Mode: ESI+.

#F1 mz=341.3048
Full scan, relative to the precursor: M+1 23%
1) 81.0696 151 (C6H9+)
2) 83.0851 126 (C6H11+)
3) 85.1007 217 (C6H13+)
4) 89.0589 40
5) 95.0851 342 (C7H11+)
6) 97.1008 162 (C7H13+)
7) 103.0747 33 (C5H11O2+)
8) 109.1006 170 (C8H13+)
9) 111.1160 80 (C8H15+)
10) 121.1002 32 (C9H13+)
11) 123.1157 97 (C9H15+)
12) 137.1314 54 (C10H17+)
13) 285.2762 105 (C18H37O2+ (C3H4O lost))
14) 341.3025 999 (C21H41O3+ (precursor))
-> Composition C21H41O3+; not identified further. Likely class: Glycerolipids. Estimated probability 1.00. Retention 440 s. CE 27.

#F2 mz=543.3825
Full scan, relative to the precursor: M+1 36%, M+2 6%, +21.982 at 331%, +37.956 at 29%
1) 102.0364 39
2) 114.0363 40
3) 131.0630 71 (C5H11N2S+)
4) 132.0469 96 (C5H10NOS+)
5) 149.0733 570 (C5H13N2OS+)
6) 261.1249 115
7) 265.2509 78 (C18H33O+)
8) 294.2769 162 (C19H36NO+)
9) 319.2611 82 (C21H35O2+)
10) 336.2872 999 (C21H38NO2+)
11) 413.3167 992 (C23H45N2O2S+)
12) 525.3683 758 (C29H53N2O4S+ (H2O lost))
-> Ion C29H55N2O5S+, likely [M+H]+ of C29H54N2O5S; structure open. Likely class: Fatty Acyls. Estimated probability 0.95. Retention 395 s. CE 27.
Possible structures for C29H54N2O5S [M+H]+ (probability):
CCCCCCCCC=CCCCCCCCC(=O)SCCNC(=O)CCNC(=O)C(O)C(C)(C)CO (in silico): 0.17
other: 0.83

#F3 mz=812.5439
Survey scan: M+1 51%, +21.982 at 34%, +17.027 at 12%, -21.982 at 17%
1) 86.0960 34
2) 184.0721 999 (C5H15NO4P+)
3) 629.4708 51 (C32H70O9P+)
4) 812.5361 42 (C44H79NO10P+ (precursor))
-> Composition C44H79NO10P+; not identified further. Likely class: Glycerophospholipids. Estimated probability 0.97. Retention 411 s. CE 27.

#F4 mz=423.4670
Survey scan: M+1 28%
1) 81.0695 10 (C6H9+)
2) 95.0851 15 (C7H11+)
3) 107.0850 11 (C8H11+)
4) 109.1006 13 (C8H13+)
5) 119.0846 7
6) 121.1004 12 (C9H13+)
7) 123.1158 7 (C9H15+)
8) 135.1161 9 (C10H15+)
9) 147.1160 9
10) 149.1316 9 (C11H17+)
11) 159.1160 8
12) 161.1316 7
13) 187.1467 7
14) 423.4643 999 (C28H59N2+ (precursor))
-> Best formula C28H58N2 as [M+H]+; not identified further. Retention 398 s. CE 27.

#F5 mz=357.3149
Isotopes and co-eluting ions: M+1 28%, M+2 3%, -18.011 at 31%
1) 81.0695 256 (C6H9+)
2) 95.0850 309 (C7H11+)
3) 107.0849 204 (C8H11+)
4) 109.1006 999 (C8H13+)
5) 119.0848 122 (C9H11+)
6) 121.1004 247 (C9H13+)
7) 123.1161 195 (C9H15+)
8) 127.1109 279 (C8H15O+)
9) 133.1004 123 (C10H13+)
10) 135.1160 200 (C10H15+)
11) 147.1158 137 (C11H15+)
12) 149.1315 169 (C11H17+)
13) 161.1314 120 (C12H17+)
14) 357.3125 208 (C25H41O+ (precursor))
-> Composition C25H41O+; not identified further. Estimated probability 0.99. Retention 428 s. CE 27.

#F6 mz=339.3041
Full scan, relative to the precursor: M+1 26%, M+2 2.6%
1) 81.0695 213 (C6H9+)
2) 95.0850 321 (C7H11+)
3) 107.0849 197 (C8H11+)
4) 109.1006 303 (C8H13+)
5) 121.1004 249 (C9H13+)
6) 123.1161 203 (C9H15+)
7) 133.1004 168 (C10H13+)
8) 135.1160 230 (C10H15+)
9) 147.1159 183 (C11H15+)
10) 149.1315 194 (C11H17+)
11) 159.1158 207 (C12H15+)
12) 161.1315 174 (C12H17+)
13) 215.1780 165 (C16H23+)
14) 339.3022 999 (C25H39+ (precursor))
-> Ion formula probably C25H39+. Estimated probability 0.58. Retention 430 s. CE 27.
Possible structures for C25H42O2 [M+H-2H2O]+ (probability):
CC(=CCCC(C)C1CCC2(C)CC3(O)C(C)CCC3C(C)=CCC12)CO: 0.11
CC(=CCCC(C)C1(O)CCC(C)=CCC=C(C)CCC=C(C)CC1)CO: 0.04
other: 0.85

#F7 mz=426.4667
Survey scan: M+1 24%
1) 212.2359 34 (C14H30N+)
2) 230.2462 607 (C14H32NO+)
3) 258.2774 26 (C16H36NO+)
4) 426.4637 999 (C28H60NO+ (precursor))
-> Composition C28H60NO+; not identified further. Estimated probability 0.99. Retention 421 s. CE 27.

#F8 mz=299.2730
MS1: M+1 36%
1) 81.0695 771 (C6H9+)
2) 95.0850 891 (C7H11+)
3) 107.0847 489 (C8H11+)
4) 109.1005 492 (C8H13+)
5) 121.1003 517 (C9H13+)
6) 133.1002 373 (C10H13+)
7) 135.1159 382 (C10H15+)
8) 147.1157 360 (C11H15+)
9) 149.1319 724 (C11H17+)
10) 161.1313 581 (C12H17+)
11) 175.1463 403 (C13H19+)
12) 189.1623 503 (C14H21+)
13) 203.1783 360 (C15H23+ (C7H12 lost))
14) 299.2713 999 (C22H35+ (precursor))
-> Composition C22H35+; not identified further. Estimated probability 0.98. Retention 437 s. CE 27.

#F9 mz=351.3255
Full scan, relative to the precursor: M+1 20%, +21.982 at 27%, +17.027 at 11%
1) 81.0695 719 (C6H9+)
2) 83.0850 168 (C6H11+)
3) 85.0642 599 (C5H9O+)
4) 95.0851 929 (C7H11+)
5) 97.1007 158 (C7H13+)
6) 99.0798 233 (C6H11O+)
7) 104.0159 146
8) 109.1005 999 (C8H13+)
9) 113.0954 176 (C7H13O+)
10) 123.1159 529 (C9H15+)
11) 137.1316 301 (C10H17+)
12) 218.9542 146
13) 310.9842 160
-> Ion formula probably C23H43O2+. Estimated probability 0.77. Retention 402 s. CE 27.

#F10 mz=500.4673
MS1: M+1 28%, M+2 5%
1) 158.9629 5
2) 200.1994 124 (C12H26NO+)
3) 228.2305 16 (C14H30NO+)
4) 244.2252 66 (C14H30NO2+)
5) 255.2299 41 (C16H31O2+)
6) 272.2564 56 (C16H34NO2+)
7) 283.2609 75 (C18H35O2+)
8) 438.4271 12 (C28H56NO2+ (C2H6O2 lost))
9) 465.3544 6
10) 482.4533 24 (C30H60NO3+ (H2O lost))
11) 500.4637 999 (C30H62NO4+ (precursor))
-> Ion C30H62NO4+, likely [M+H]+ of C30H61NO4; structure open. Estimated probability 0.70. Retention 414 s. CE 27.
Possible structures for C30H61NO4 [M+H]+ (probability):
CCCCCCCCCCCCCCCC(=O)OCCN(CCCCCCCC)CCOCCO (in silico): 0.20
other: 0.80

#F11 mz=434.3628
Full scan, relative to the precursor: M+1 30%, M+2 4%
1) 81.0695 360 (C6H9+)
2) 93.0695 163 (C7H9+)
3) 95.0851 449 (C7H11+)
4) 107.0850 312 (C8H11+)
5) 109.1006 999 (C8H13+)
6) 119.0849 202 (C9H11+)
7) 121.1005 400 (C9H13+)
8) 123.1161 292 (C9H15+)
9) 127.1110 280 (C8H15O+)
10) 133.1005 196 (C10H13+)
11) 135.1161 273 (C10H15+)
12) 147.1160 218 (C11H15+)
13) 149.1316 299 (C11H17+)
14) 161.1315 186 (C12H17+)
-> Ion C27H48NO3+, likely [M+NH4]+ of C27H44O3; structure open. Likely class: Prenol lipids. Estimated probability 0.75. Retention 437 s. CE 27.
Possible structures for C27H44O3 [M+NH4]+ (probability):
Secalciferol, C=C1CCC(O)CC1=CC=C1CCCC2(C)C1CCC2C(C)CCC(O)C(C)(C)O: 0.11
other: 0.89

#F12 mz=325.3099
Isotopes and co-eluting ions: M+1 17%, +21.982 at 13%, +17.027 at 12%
1) 81.0692 550 (C6H9+)
2) 83.0848 409 (C6H11+)
3) 93.0693 318 (C7H9+)
4) 95.0851 999 (C7H11+)
5) 97.1005 256 (C7H13+)
6) 107.0846 378 (C8H11+)
7) 109.1007 871 (C8H13+)
8) 121.1001 281 (C9H13+)
9) 123.1160 224 (C9H15+)
10) 125.0885 191
11) 182.9001 199
12) 293.2088 638
13) 307.2973 257 (C21H39O+ (H2O lost))
14) 325.3066 865 (C21H41O2+ (precursor))
-> Composition C21H41O2+; not identified further. Estimated probability 1.00. Retention 400 s. CE 27.

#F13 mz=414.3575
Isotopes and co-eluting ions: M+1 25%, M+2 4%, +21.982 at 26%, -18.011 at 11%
1) 112.0751 312 (C6H10NO+)
2) 130.0854 170 (C6H12NO2+)
3) 311.2921 999 (C20H39O2+)
4) 311.3132 33
5) 322.3080 85 (C21H40NO+ (C3H8O3 lost))
6) 396.3442 888 (C24H46NO3+ (H2O lost))
7) 414.3537 111 (C24H48NO4+ (precursor))
-> Composition C24H48NO4+; not identified further. Estimated probability 0.93. Retention 453 s. CE 27.

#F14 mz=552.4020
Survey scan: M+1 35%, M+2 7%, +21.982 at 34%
1) 86.0960 34
2) 104.1064 546 (C5H14NO+)
3) 142.9376 53
4) 184.0720 999 (C5H15NO4P+)
5) 534.3882 137 (C28H57NO6P+ (H2O lost))
6) 552.3987 256 (C28H59NO7P+ (precursor))
-> Level 3: LPC 20:0 | C28H58NO7P | [M+H]+. Retention 423 s. CE 27.

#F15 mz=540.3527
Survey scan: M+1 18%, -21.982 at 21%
1) 87.0432 15 (C4H7O2+)
2) 89.0593 208
3) 122.9594 13
4) 130.1679 12
5) 133.0851 282
6) 159.0403 38
7) 177.1108 101
8) 239.1468 18 (C10H23O6+)
9) 283.1726 16 (C12H27O7+)
10) 322.7677 13
11) 327.1990 128 (C14H31O8+)
12) 407.7369 17
13) 443.3104 29
14) 540.3485 999 (C27H51NNaO8+ (precursor))
-> Level 3: related to the [M+Na]+ ion of 3-hydroxyoctadecanoyl glutamic acid, CCCCCCCCCCCCCCCC(O)CC(=O)NC(CCC(=O)O)C(=O)O, with +C4H8O2 (+88.0524 Da). So [M+Na]+ of C27H51NO8. Treat the relationship as a lead only. Retention 385 s. CE 27.

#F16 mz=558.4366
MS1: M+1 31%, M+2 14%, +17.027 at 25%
1) 256.2617 412 (C16H34NO+)
2) 277.2143 14
3) 558.4331 999 (C31H60NO7+ (precursor))
-> Formula only (level 4): C31H59NO7, [M+H]+. Retention 434 s. CE 27.

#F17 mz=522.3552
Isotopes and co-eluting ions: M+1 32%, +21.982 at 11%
1) 104.1063 56 (C5H14NO+)
2) 184.0720 999 (C5H15NO4P+)
3) 522.3525 35 (C26H53NO7P+ (precursor))
-> Fragments are those of a lysophosphatidylcholine. Mass fits LPC 18:1, C26H52NO7P, as [M+H]+. The chain is known only by its carbons and double bonds. Retention 446 s. CE 27.

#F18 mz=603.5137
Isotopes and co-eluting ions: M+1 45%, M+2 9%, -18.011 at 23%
1) 81.0694 536 (C6H9+)
2) 85.0643 354 (C5H9O+)
3) 95.0851 999 (C7H11+)
4) 107.0849 420 (C8H11+)
5) 109.1006 532 (C8H13+)
6) 121.1004 363 (C9H13+)
7) 133.1004 385 (C10H13+)
8) 135.1161 571 (C10H15+)
9) 147.1160 357 (C11H15+)
10) 149.1314 518 (C11H17+)
11) 161.1314 939 (C12H17+)
12) 163.1469 569 (C12H19+)
13) 585.4991 791 (C42H65O+ (H2O lost))
14) 603.5084 800 (C42H67O2+ (precursor))
-> The ion is best explained as C42H67O2+. Retention 462 s. CE 27.

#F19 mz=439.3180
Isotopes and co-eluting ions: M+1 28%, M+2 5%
1) 81.0694 114 (C6H9+)
2) 83.0099 68 (C2H4NaO2+)
3) 95.0851 41 (C7H11+)
4) 107.0849 30
5) 121.1004 48 (C9H13+)
6) 137.1316 37
7) 379.2942 999 (C25H40NaO+ (C2H4O2 lost))
8) 439.3148 500 (C27H44NaO3+ (precursor))
-> Ion C27H44NaO3+, likely [M+Na]+ of C27H44O3; structure open. Likely class: Prenol lipids. Estimated probability 0.95. Retention 429 s. CE 27.
Possible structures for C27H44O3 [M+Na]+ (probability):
CC(=O)OCC=C(C)CCC=C(C)CCC(=O)C(C)CCC=C(C)CCC=C(C)C: 0.20
CC(=O)OCC=C(C)CCC=C(C)C(O)CC=C(C)CCC=C(C)CCC=C(C)C: 0.05
other: 0.75

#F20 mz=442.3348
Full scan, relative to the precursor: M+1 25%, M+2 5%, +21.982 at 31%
1) 332.3288 214 (C23H42N+)
2) 350.3392 415 (C23H44NO+ (C2H4O2S lost))
3) 360.3235 694 (C24H42NO+ (CH6O2S lost))
4) 378.3340 999 (C24H44NO2+ (CH4OS lost))
-> Formula C25H47NO3S ([M+H]+), rings plus double bonds: 3. No structure assigned. Retention 462 s. CE 27.

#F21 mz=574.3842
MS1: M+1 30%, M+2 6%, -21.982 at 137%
1) 86.0959 77 (C5H12N+)
2) 104.1063 672 (C5H14NO+)
3) 146.9807 153 (C2H5NaO4P+)
4) 369.3336 83 (C23H45O3+)
5) 515.3070 999 (C25H49NaO7P+ (C3H9N lost))
6) 574.3801 189 (C28H58NNaO7P+ (precursor))
-> Ion C28H58NNaO7P+, likely [M+Na]+ of C28H58NO7P; structure open. Likely class: Glycerophospholipids. Estimated probability 0.98. Retention 429 s. CE 27.

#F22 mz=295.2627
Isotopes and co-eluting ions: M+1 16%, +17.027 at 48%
1) 81.0695 874 (C6H9+)
2) 83.0851 646 (C6H11+)
3) 93.0694 586 (C7H9+)
4) 95.0850 989 (C7H11+)
5) 97.1006 737 (C7H13+)
6) 107.0850 534 (C8H11+)
7) 109.1006 994 (C8H13+)
8) 119.0847 563 (C9H11+)
9) 121.1004 626 (C9H13+)
10) 133.1005 731 (C10H13+)
11) 147.1159 671 (C11H15+)
12) 161.1315 567 (C12H17+)
13) 245.2246 999 (C18H29+ (CH6O2 lost))
14) 263.2348 653 (C18H31O+ (CH4O lost))
-> Composition C19H35O2+; not identified further. Likely class: Fatty Acyls. Estimated probability 1.00. Retention 467 s. CE 27.

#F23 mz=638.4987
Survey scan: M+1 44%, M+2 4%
1) 81.0696 209 (C6H9+)
2) 95.0850 276 (C7H11+)
3) 97.1007 191 (C7H13+)
4) 99.0798 179 (C6H11O+)
5) 109.1006 223 (C8H13+)
6) 121.1006 187 (C9H13+)
7) 125.0954 266 (C8H13O+)
8) 133.1003 173 (C10H13+)
9) 135.1158 174 (C10H15+)
10) 149.1314 176 (C11H17+)
11) 151.1107 216 (C10H15O+)
12) 161.1314 262 (C12H17+)
13) 277.2142 999 (C18H29O2+)
14) 638.5015 397 (C37H68NO7+ (precursor))
-> Ion formula probably C37H68NO7+. Estimated probability 0.79. Retention 433 s. CE 27.

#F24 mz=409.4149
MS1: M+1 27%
1) 84.0803 525 (C5H10N+)
2) 100.0751 73 (C5H10NO+)
3) 156.1372 34
4) 308.3292 46 (C21H42N+)
5) 349.3550 999 (C23H45N2+ (C3H8O lost))
6) 378.3701 54 (C25H48NO+ (CH5N lost))
7) 380.3858 41 (C25H50NO+ (CH3N lost))
8) 409.4122 500 (C26H53N2O+ (precursor))
-> Composition C26H53N2O+; not identified further. Estimated probability 0.95. Retention 383 s. CE 27.

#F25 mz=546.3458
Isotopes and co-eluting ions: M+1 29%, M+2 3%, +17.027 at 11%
1) 137.0588 999 (C8H9O2+)
2) 217.0149 274 (C8H9O5S+)
-> Ion C28H52NO7S+, likely [M+NH4]+ of C28H48O7S; structure open. Estimated probability 0.98. Retention 464 s. CE 27.

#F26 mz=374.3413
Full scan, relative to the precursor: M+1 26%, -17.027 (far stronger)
1) 81.0695 999 (C6H9+)
2) 93.0694 379 (C7H9+)
3) 95.0850 801 (C7H11+)
4) 105.0692 223 (C8H9+)
5) 107.0850 591 (C8H11+)
6) 109.1006 811 (C8H13+)
7) 119.0847 232 (C9H11+)
8) 121.1004 659 (C9H13+)
9) 123.1160 332 (C9H15+)
10) 133.1004 266 (C10H13+)
11) 135.1160 370 (C10H15+)
12) 147.1159 277 (C11H15+)
13) 149.1317 425 (C11H17+)
14) 161.1313 191 (C12H17+)
-> Composition C25H44NO+; not identified further. Estimated probability 0.99. Retention 431 s. CE 27.

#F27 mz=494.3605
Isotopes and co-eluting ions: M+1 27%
1) 155.0094 69 (C3H8O5P+)
2) 322.3445 999 (C22H44N+)
3) 340.3550 495 (C22H46NO+)
4) 420.3209 124 (C22H47NO4P+ (C3H6O2 lost))
5) 476.3467 381 (C25H51NO5P+ (H2O lost))
6) 494.3567 322 (C25H53NO6P+ (precursor))
-> Lipid LPE O-20:1 (C25H52NO6P, [M+H]+); chains and positions are not fixed. Estimated probability 0.91. Retention 462 s. CE 27.

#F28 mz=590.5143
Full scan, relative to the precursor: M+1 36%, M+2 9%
1) 219.1728 106 (C15H23O+)
2) 305.2084 19 (C19H29O3+)
3) 312.3238 389 (C20H42NO+)
4) 534.4474 14
5) 590.5101 999 (C37H68NO4+ (precursor))
-> Precursor ion composition C37H68NO4+; no structure assigned. Retention 454 s. CE 27.

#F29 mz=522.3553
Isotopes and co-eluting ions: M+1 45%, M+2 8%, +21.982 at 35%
1) 86.0958 31
2) 104.1064 81 (C5H14NO+)
3) 184.0720 999 (C5H15NO4P+)
4) 522.3536 34 (C26H53NO7P+ (precursor))
-> LPC 18:1, C26H52NO7P, [M+H]+; lysophosphatidylcholine by its class-specific fragments. Retention 422 s. CE 27.

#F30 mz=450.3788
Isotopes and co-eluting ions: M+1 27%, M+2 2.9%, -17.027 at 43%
1) 75.0437 72 (C3H7O2+)
2) 81.0691 46 (C6H9+)
3) 83.0850 54 (C6H11+)
4) 85.1003 37
5) 95.0851 90 (C7H11+)
6) 97.1007 93 (C7H13+)
7) 109.1006 83 (C8H13+)
8) 111.1164 50 (C8H15+)
9) 123.1160 54 (C9H15+)
10) 131.0695 148 (C6H11O3+)
11) 137.1314 34
12) 267.2663 169
13) 341.3025 999 (C21H41O3+)
14) 415.3390 431 (C24H47O5+ (H2O + NH3 lost))
-> Ion C24H52NO6+, likely [M+NH4]+ of C24H48O6; structure open. Likely class: Glycerolipids. Estimated probability 1.00. Retention 407 s. CE 27.
Possible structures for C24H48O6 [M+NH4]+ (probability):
3-(2,3-Dihydroxypropoxy)-2-hydroxypropyl stearate, CCCCCCCCCCCCCCCCCC(=O)OCC(O)COCC(O)CO: 0.49
CCCCCCCCCCCCCCCCCC(=O)OC(CO)COCC(O)CO: 0.09
CC(C)CCCCCCCCCCCCCCC(=O)OCC(O)COCC(O)CO: 0.07
[2-(2,3-dihydroxypropoxy)-3-hydroxypropyl] octadecanoate, CCCCCCCCCCCCCCCCCC(=O)OCC(CO)OCC(O)CO: 0.04
other: 0.31

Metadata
Organism or sample type: Helicoverpa armigera
Instrument: Thermo Fusion Tribrid Orbitrap
Time: late response (48 h)
Medium: artificial diet
Method: positive mode
Treatment: artificial diet (control)
Material: whole larvae
This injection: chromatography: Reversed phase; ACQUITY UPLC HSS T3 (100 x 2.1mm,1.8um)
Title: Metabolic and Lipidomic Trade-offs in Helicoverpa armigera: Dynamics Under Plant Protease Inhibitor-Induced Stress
